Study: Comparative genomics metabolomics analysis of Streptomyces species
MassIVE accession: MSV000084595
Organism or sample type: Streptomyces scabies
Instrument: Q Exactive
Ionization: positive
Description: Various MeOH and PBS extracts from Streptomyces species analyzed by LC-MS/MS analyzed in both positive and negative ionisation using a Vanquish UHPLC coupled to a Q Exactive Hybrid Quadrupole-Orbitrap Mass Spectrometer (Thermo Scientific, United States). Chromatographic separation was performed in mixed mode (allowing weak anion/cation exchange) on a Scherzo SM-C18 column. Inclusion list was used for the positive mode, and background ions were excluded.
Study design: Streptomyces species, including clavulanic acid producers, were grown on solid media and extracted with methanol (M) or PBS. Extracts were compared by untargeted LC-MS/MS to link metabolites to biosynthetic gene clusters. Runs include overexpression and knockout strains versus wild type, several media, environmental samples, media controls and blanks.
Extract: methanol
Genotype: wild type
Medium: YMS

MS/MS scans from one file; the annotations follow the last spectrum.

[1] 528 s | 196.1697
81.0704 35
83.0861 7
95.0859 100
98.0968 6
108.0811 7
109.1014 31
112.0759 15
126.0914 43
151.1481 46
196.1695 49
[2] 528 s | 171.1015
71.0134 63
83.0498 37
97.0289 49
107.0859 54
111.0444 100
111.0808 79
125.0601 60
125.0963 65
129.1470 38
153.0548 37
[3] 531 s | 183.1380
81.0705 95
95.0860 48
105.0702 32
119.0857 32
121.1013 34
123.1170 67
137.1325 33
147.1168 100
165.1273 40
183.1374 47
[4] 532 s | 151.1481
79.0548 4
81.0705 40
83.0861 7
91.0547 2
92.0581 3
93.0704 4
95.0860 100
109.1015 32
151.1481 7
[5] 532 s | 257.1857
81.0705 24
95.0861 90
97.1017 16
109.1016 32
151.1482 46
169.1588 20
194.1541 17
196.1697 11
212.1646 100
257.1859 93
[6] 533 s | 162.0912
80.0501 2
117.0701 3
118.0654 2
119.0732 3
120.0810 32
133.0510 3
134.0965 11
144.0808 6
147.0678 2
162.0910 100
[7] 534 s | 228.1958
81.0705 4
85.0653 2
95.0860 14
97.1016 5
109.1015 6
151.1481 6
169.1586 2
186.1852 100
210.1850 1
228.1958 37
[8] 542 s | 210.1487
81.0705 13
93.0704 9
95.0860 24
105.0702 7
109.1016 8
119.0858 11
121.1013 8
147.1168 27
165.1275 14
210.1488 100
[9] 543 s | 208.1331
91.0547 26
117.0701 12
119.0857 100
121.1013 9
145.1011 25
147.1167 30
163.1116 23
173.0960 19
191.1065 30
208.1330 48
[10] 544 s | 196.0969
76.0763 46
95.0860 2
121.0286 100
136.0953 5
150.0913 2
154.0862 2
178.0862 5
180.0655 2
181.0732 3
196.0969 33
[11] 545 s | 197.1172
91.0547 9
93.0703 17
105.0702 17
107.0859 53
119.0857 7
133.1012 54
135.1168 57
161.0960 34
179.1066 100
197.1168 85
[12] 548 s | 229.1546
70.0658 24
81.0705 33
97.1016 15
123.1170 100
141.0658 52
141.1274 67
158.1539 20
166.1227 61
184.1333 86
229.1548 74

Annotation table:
1 (196.1697): Composition C12H22NO+; not identified further.
Peaks:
196.1695 C12H22NO+ precursor
151.1481 C11H19+ (loss of CH3NO)
126.0914 C7H12NO+ (loss of C5H10)
112.0759 C6H10NO+ (loss of C6H12)
109.1014 C8H13+ (loss of C4H9NO)
108.0811 C7H10N+ (loss of C5H12O)
98.0968 C6H12N+ (loss of C6H10O)
95.0859 C7H11+
83.0861 C6H11+
81.0704 C6H9+
2 (171.1015): Precursor ion composition C9H15O3+; no structure assigned.
Peaks:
125.0963 C8H13O+ (loss of CH2O2)
125.0601 C7H9O2+ (loss of C2H6O)
111.0808 C7H11O+ (loss of C2H4O2)
111.0444 C6H7O2+ (loss of C3H8O)
107.0859 C8H11+ (loss of CH2O2 + H2O)
97.0289 C5H5O2+ (loss of C4H10O)
83.0498 C5H7O+ (loss of C4H8O2)
71.0134 C3H3O2+
3 (183.1380): Composition C11H19O2+; not identified further.
Candidates, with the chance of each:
6-(3-hexenyl)tetrahydro-2H-pyran-2-one, CCC=CCCC1CCCC(=O)O1 as [M+H]+ 0.11
CC(O)CCCCCC1CCC(=O)O1 as [M+H-H2O]+ (in silico) 0.08
4-Hydroxy-4-methyl-7-decenoic acid gamma-lactone, CCC=CCCC1(C)CCC(=O)O1 as [M+H]+ 0.03
other 0.78
Peaks:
183.1374 C11H19O2+ precursor
165.1273 C11H17O+ (loss of H2O)
147.1168 C11H15+ (loss of 2 H2O)
137.1325 C10H17+ (loss of CH2O2)
123.1170 C9H15+ (loss of C2H4O2)
121.1013 C9H13+ (loss of C2H6O2)
119.0857 C9H11+ (loss of C2H8O2)
105.0702 C8H9+ (loss of C3H10O2)
95.0860 C7H11+ (loss of C4H8O2)
81.0705 C6H9+
4 (151.1481): Composition C11H19+; not identified further. Possibly an in-source product of 5.
Peaks:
151.1481 C11H19+ precursor
109.1015 C8H13+ (loss of C3H6)
95.0860 C7H11+ (loss of C4H8)
83.0861 C6H11+ (loss of C5H8)
81.0705 C6H9+ (loss of C5H10)
79.0548 C6H7+ (loss of C5H12)
5 (257.1857): C13H25N2O3+; most likely C13H24N2O3 as [M+H]+. No structure assigned. Likely class: Carboxylic acids and derivatives.
Peaks:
257.1859 C13H25N2O3+ precursor
212.1646 C12H22NO2+ (loss of CH3NO)
196.1697 C12H22NO+ (loss of CH3NO2)
194.1541 C12H20NO+ (loss of CH5NO2)
169.1588 C11H21O+ (loss of C2H4N2O2)
151.1482 C11H19+
109.1016 C8H13+
97.1017 C7H13+
95.0861 C7H11+
81.0705 C6H9+
6 (162.0912): Composition C10H12NO+; not identified further.
Peaks:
162.0910 C10H12NO+ precursor
144.0808 C10H10N+ (loss of H2O)
134.0965 C9H12N+ (loss of CO)
120.0810 C8H10N+ (loss of C2H2O)
118.0654 C8H8N+ (loss of C2H4O)
117.0701 C9H9+ (loss of CH3NO)
80.0501 C5H6N+ (loss of C5H6O)
7 (228.1958): C13H26NO2+; most likely C13H25NO2 as [M+H]+. No structure assigned.
Candidates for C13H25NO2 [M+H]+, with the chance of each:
N-(9-methyl-8-oxodecyl)acetamide, CC(=O)NCCCCCCCC(=O)C(C)C 0.14
N-(10-oxoundecyl)acetamide, CC(=O)CCCCCCCCCNC(C)=O 0.13
CCCC(O)CC1CCCC(CC(C)=O)N1 0.12
N-(8-oxoundecyl)acetamide, CCCC(=O)CCCCCCCNC(C)=O 0.04
other 0.57
Peaks:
228.1958 C13H26NO2+ precursor
186.1852 C11H24NO+ (loss of C2H2O)
151.1481 C11H19+ (loss of C2H7NO2)
109.1015 C8H13+
97.1016 C7H13+
95.0860 C7H11+
81.0705 C6H9+
8 (210.1487): Composition C12H20NO2+; not identified further.
Peaks:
210.1488 C12H20NO2+ precursor
165.1275 C11H17O+ (loss of CH3NO)
147.1168 C11H15+ (loss of CH5NO2)
121.1013 C9H13+ (loss of C3H7NO2)
119.0858 C9H11+ (loss of C3H9NO2)
109.1016 C8H13+
105.0702 C8H9+
95.0860 C7H11+
93.0704 C7H9+
81.0705 C6H9+
9 (208.1331): Composition C12H18NO2+; not identified further.
Peaks:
208.1330 C12H18NO2+ precursor
191.1065 C12H15O2+ (loss of NH3)
173.0960 C12H13O+ (loss of H2O + NH3)
163.1116 C11H15O+ (loss of CH3NO)
147.1167 C11H15+ (loss of CH3NO2)
145.1011 C11H13+ (loss of CH5NO2)
121.1013 C9H13+ (loss of C3H5NO2)
119.0857 C9H11+ (loss of C3H7NO2)
117.0701 C9H9+ (loss of C3H9NO2)
91.0547 C7H7+
10 (196.0969): C10H14NO3+; most likely C10H13NO3 as [M+H]+. No structure assigned.
Candidates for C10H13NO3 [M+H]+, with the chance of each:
2-hydroxy-N-(3-hydroxypropyl)benzamide, O=C(NCCCO)c1ccccc1O (in silico) 0.06
2-hydroxy-N-[(2R)-1-hydroxypropan-2-yl]benzamide, CC(CO)NC(=O)c1ccccc1O 0.04
other 0.90
Peaks:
196.0969 C10H14NO3+ precursor
178.0862 C10H12NO2+ (loss of H2O)
121.0286 C7H5O2+ (loss of C3H9NO)
76.0763 C3H10NO+
11 (197.1172): Putatively Loliolide (C11H16O3, [M+H]+): CC1(C)CC(O)CC2(C)OC(=O)C=C12.
Peaks:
197.1168 C11H17O3+ precursor
179.1066 C11H15O2+ (loss of H2O)
161.0960 C11H13O+ (loss of 2 H2O)
135.1168 C10H15+ (loss of CH2O3)
133.1012 C10H13+ (loss of CH2O2 + H2O)
119.0857 C9H11+ (loss of C2H6O3)
107.0859 C8H11+ (loss of C3H6O3)
105.0702 C8H9+ (loss of C3H8O3)
93.0703 C7H9+
91.0547 C7H7+
12 (229.1546): Best ion formula, uncertain: C11H21N2O3+.
Peaks:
229.1548 C11H21N2O3+ precursor
184.1333 C10H18NO2+ (loss of CH3NO)
166.1227 C10H16NO+ (loss of CH5NO2)
158.1539 C9H20NO+ (loss of C2HNO2)
141.1274 C9H17O+ (loss of C2H4N2O2)
141.0658 C6H9N2O2+ (loss of C5H12O)
123.1170 C9H15+
97.1016 C7H13+
81.0705 C6H9+
70.0658 C4H8N+
